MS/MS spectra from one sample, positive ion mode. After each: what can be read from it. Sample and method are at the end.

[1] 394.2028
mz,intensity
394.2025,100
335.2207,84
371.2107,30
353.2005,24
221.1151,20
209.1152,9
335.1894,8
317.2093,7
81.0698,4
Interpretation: Unknown. tR 4.7 min.

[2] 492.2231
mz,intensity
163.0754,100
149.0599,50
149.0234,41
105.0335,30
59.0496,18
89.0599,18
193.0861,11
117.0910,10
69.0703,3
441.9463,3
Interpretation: Ion C25H34NO9+, likely [M+NH4]+ of C25H30O9; structure open. Likely class: Benzene and substituted derivatives. (p = 0.98). tR 4.6 min.
Peaks: 193.0861 C11H13O3+; 163.0754 C10H11O2+; 149.0599 C9H9O2+; 149.0234 C8H5O3+; 117.0910 C6H13O2+; 105.0335 C7H5O+; 89.0599 C4H9O2+; 59.0496 C3H7O+

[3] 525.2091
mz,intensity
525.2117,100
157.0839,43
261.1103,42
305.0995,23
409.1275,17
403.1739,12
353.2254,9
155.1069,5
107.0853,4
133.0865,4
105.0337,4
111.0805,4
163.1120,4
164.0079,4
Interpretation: Ion C27H34NaO9+, likely [M+Na]+ of C27H34O9; structure open. (p = 0.95). tR 5.1 min.
Peaks: 525.2117 C27H34NaO9+ precursor; 409.1275 C21H22NaO7+; 403.1739 C20H28NaO7+; 305.0995 C14H18NaO6+; 261.1103 C13H18NaO4+; 163.1120 C11H15O+; 157.0839 C6H14NaO3+; 155.1069 C9H15O2+; 133.0865 C6H13O3+; 111.0805 C7H11O+; 107.0853 C8H11+; 105.0337 C7H5O+

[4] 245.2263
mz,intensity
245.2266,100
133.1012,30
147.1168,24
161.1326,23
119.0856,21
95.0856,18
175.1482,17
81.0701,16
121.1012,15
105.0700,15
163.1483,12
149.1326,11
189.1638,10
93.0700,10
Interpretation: Ion formula C18H29+; adduct and structure open. (p = 1.00). tR 4.9 min.
Peaks: 245.2266 C18H29+ precursor; 189.1638 C14H21+; 175.1482 C13H19+; 163.1483 C12H19+; 161.1326 C12H17+; 149.1326 C11H17+; 147.1168 C11H15+; 133.1012 C10H13+; 121.1012 C9H13+; 119.0856 C9H11+; 105.0700 C8H9+; 95.0856 C7H11+; 93.0700 C7H9+; 81.0701 C6H9+

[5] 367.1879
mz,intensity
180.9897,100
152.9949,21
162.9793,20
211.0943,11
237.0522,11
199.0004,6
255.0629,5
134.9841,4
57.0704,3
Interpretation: Ion C16H32O7P+, likely [M+H]+ of C16H31O7P; structure open. (p = 0.94). tR 4.7 min.
Peaks: 255.0629 C8H16O7P+; 237.0522 C8H14O6P+; 199.0004 C4H8O7P+; 180.9897 C4H6O6P+; 162.9793 C4H4O5P+; 152.9949 C3H6O5P+
Ranked candidates for C16H31O7P [M+H]+: CCCCOC(=O)CC(C(=O)O)P(=O)(OCCCC)OCCCC (in silico) 0.07; CCCCOC(=O)CC(C(=O)OCCCC)P(=O)(OCC)OCC (in silico) 0.05; none of these 0.88

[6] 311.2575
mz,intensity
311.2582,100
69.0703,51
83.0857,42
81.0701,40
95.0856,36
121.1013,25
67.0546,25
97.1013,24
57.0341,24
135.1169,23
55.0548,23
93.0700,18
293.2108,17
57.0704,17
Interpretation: Ion formula C19H35O3+; adduct and structure open. (p = 1.00). tR 4.8 min.
Peaks: 311.2582 C19H35O3+ precursor; 135.1169 C10H15+; 121.1013 C9H13+; 97.1013 C7H13+; 95.0856 C7H11+; 93.0700 C7H9+; 83.0857 C6H11+; 81.0701 C6H9+; 69.0703 C5H9+; 67.0546 C5H7+; 57.0704 C4H9+; 57.0341 C3H5O+; 55.0548 C4H7+

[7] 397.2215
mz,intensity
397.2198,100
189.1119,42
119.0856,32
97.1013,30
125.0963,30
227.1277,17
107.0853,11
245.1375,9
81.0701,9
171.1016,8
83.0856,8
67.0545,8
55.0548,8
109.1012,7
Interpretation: No annotation. tR 4.7 min.

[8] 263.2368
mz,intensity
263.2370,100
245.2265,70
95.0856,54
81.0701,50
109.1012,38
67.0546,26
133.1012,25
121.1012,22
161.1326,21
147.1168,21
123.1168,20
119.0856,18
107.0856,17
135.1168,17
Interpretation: Ion formula C18H31O+; adduct and structure open. (p = 1.00). tR 4.9 min.
Peaks: 263.2370 C18H31O+ precursor; 245.2265 C18H29+; 161.1326 C12H17+; 147.1168 C11H15+; 135.1168 C10H15+; 133.1012 C10H13+; 123.1168 C9H15+; 121.1012 C9H13+; 119.0856 C9H11+; 109.1012 C8H13+; 107.0856 C8H11+; 95.0856 C7H11+; 81.0701 C6H9+; 67.0546 C5H7+

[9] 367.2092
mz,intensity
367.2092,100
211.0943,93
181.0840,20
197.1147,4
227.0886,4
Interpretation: Ion C18H32NaO6+, likely [M+Na]+ of C18H32O6; structure open. (p = 0.97). tR 5.0 min.
Peaks: 367.2092 C18H32NaO6+ precursor; 211.0943 C9H16NaO4+; 197.1147 C9H18NaO3+; 181.0840 C8H14NaO3+

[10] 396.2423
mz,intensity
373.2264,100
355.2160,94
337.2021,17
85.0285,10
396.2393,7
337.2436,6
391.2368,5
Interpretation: Unknown. tR 5.0 min.

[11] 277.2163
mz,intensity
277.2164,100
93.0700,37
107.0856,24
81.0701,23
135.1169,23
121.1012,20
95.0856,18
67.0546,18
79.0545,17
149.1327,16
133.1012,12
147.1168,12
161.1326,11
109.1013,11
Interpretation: Ion formula C18H29O2+; adduct and structure open. (p = 1.00). tR 4.8 min.
Peaks: 277.2164 C18H29O2+ precursor; 161.1326 C12H17+; 149.1327 C11H17+; 147.1168 C11H15+; 135.1169 C10H15+; 133.1012 C10H13+; 121.1012 C9H13+; 109.1013 C8H13+; 107.0856 C8H11+; 95.0856 C7H11+; 93.0700 C7H9+; 81.0701 C6H9+; 79.0545 C6H7+; 67.0546 C5H7+

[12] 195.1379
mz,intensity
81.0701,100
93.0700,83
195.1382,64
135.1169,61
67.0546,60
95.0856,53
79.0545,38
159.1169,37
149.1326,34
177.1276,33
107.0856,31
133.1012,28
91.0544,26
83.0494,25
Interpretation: Ion formula C12H19O2+; adduct and structure open. (p = 1.00). tR 4.8 min.
Peaks: 195.1382 C12H19O2+ precursor; 177.1276 C12H17O+; 159.1169 C12H15+; 149.1326 C11H17+; 135.1169 C10H15+; 133.1012 C10H13+; 107.0856 C8H11+; 95.0856 C7H11+; 93.0700 C7H9+; 91.0544 C7H7+; 83.0494 C5H7O+; 81.0701 C6H9+; 79.0545 C6H7+; 67.0546 C5H7+

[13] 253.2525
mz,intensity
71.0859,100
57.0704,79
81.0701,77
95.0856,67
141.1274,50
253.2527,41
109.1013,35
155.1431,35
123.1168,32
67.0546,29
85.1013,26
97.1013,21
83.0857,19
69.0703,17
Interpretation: Ion formula C17H33O+; adduct and structure open. (p = 1.00). tR 5.0 min.
Peaks: 253.2527 C17H33O+ precursor; 155.1431 C10H19O+; 141.1274 C9H17O+; 123.1168 C9H15+; 109.1013 C8H13+; 97.1013 C7H13+; 95.0856 C7H11+; 85.1013 C6H13+; 83.0857 C6H11+; 81.0701 C6H9+; 71.0859 C5H11+; 69.0703 C5H9+; 67.0546 C5H7+; 57.0704 C4H9+

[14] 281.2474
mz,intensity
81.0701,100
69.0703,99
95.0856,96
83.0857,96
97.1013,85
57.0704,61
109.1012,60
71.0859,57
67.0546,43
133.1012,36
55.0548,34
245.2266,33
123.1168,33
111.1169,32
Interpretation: Ion formula C18H33O2+; adduct and structure open. (p = 1.00). tR 4.9 min.
Peaks: 245.2266 C18H29+; 133.1012 C10H13+; 123.1168 C9H15+; 111.1169 C8H15+; 109.1012 C8H13+; 97.1013 C7H13+; 95.0856 C7H11+; 83.0857 C6H11+; 81.0701 C6H9+; 71.0859 C5H11+; 69.0703 C5H9+; 67.0546 C5H7+; 57.0704 C4H9+; 55.0548 C4H7+

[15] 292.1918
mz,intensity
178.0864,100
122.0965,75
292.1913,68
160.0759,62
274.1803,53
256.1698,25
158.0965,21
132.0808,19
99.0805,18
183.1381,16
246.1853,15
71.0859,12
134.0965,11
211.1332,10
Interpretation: Ion C17H26NO3+, likely [M+H]+ of C17H25NO3; structure open. (p = 0.82). tR 4.9 min.
Peaks: 292.1913 C17H26NO3+ precursor; 274.1803 C17H24NO2+; 256.1698 C17H22NO+; 246.1853 C16H24NO+; 211.1332 C12H19O3+; 183.1381 C11H19O2+; 178.0864 C10H12NO2+; 160.0759 C10H10NO+; 158.0965 C11H12N+; 134.0965 C9H12N+; 132.0808 C9H10N+; 122.0965 C8H12N+; 99.0805 C6H11O+; 71.0859 C5H11+

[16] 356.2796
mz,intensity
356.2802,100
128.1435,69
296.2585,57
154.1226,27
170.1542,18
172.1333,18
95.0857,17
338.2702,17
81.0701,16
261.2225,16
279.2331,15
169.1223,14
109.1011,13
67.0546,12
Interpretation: Ion formula C20H38NO4+; adduct and structure open. (p = 0.99). tR 5.0 min.
Peaks: 356.2802 C20H38NO4+ precursor; 338.2702 C20H36NO3+; 296.2585 C18H34NO2+; 261.2225 C18H29O+; 172.1333 C9H18NO2+; 170.1542 C10H20NO+; 169.1223 C10H17O2+; 154.1226 C9H16NO+; 128.1435 C8H18N+; 109.1011 C8H13+; 95.0857 C7H11+; 81.0701 C6H9+; 67.0546 C5H7+

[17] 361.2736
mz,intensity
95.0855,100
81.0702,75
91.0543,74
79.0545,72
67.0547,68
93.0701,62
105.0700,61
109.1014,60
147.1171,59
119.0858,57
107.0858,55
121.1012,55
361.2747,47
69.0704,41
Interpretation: Ion formula C23H37O3+; adduct and structure open. (p = 1.00). tR 5.0 min.
Peaks: 361.2747 C23H37O3+ precursor; 147.1171 C11H15+; 121.1012 C9H13+; 119.0858 C9H11+; 109.1014 C8H13+; 107.0858 C8H11+; 105.0700 C8H9+; 95.0855 C7H11+; 93.0701 C7H9+; 91.0543 C7H7+; 81.0702 C6H9+; 79.0545 C6H7+; 69.0704 C5H9+; 67.0547 C5H7+

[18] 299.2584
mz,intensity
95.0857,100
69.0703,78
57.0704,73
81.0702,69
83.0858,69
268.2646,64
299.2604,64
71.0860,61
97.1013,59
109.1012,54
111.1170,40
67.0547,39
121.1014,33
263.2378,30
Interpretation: Ion formula C18H35O3+; adduct and structure open. (p = 1.00). tR 4.8 min.
Peaks: 299.2604 C18H35O3+ precursor; 263.2378 C18H31O+; 121.1014 C9H13+; 111.1170 C8H15+; 109.1012 C8H13+; 97.1013 C7H13+; 95.0857 C7H11+; 83.0858 C6H11+; 81.0702 C6H9+; 71.0860 C5H11+; 69.0703 C5H9+; 67.0547 C5H7+; 57.0704 C4H9+

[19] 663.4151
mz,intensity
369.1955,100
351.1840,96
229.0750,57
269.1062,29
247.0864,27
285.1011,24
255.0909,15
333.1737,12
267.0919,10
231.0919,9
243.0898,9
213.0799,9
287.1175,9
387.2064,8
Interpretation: Unassigned. tR 4.8 min.

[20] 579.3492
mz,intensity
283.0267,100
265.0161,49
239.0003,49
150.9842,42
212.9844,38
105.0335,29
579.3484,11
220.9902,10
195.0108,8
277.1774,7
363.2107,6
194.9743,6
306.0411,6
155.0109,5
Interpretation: No annotation. tR 4.9 min.

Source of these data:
Organism or sample type: Homo sapiens
MS platform: Q Exactive
This injection: time: day 2; method: C18 reverse phase, positive ESI, Q Exactive; clinical group: Staphylococcus aureus device infection; extract: ethanol-water (1:1); treatment: bacteriophage therapy with antibiotics; material: skin swab
Project: Bacteriophage
Tags: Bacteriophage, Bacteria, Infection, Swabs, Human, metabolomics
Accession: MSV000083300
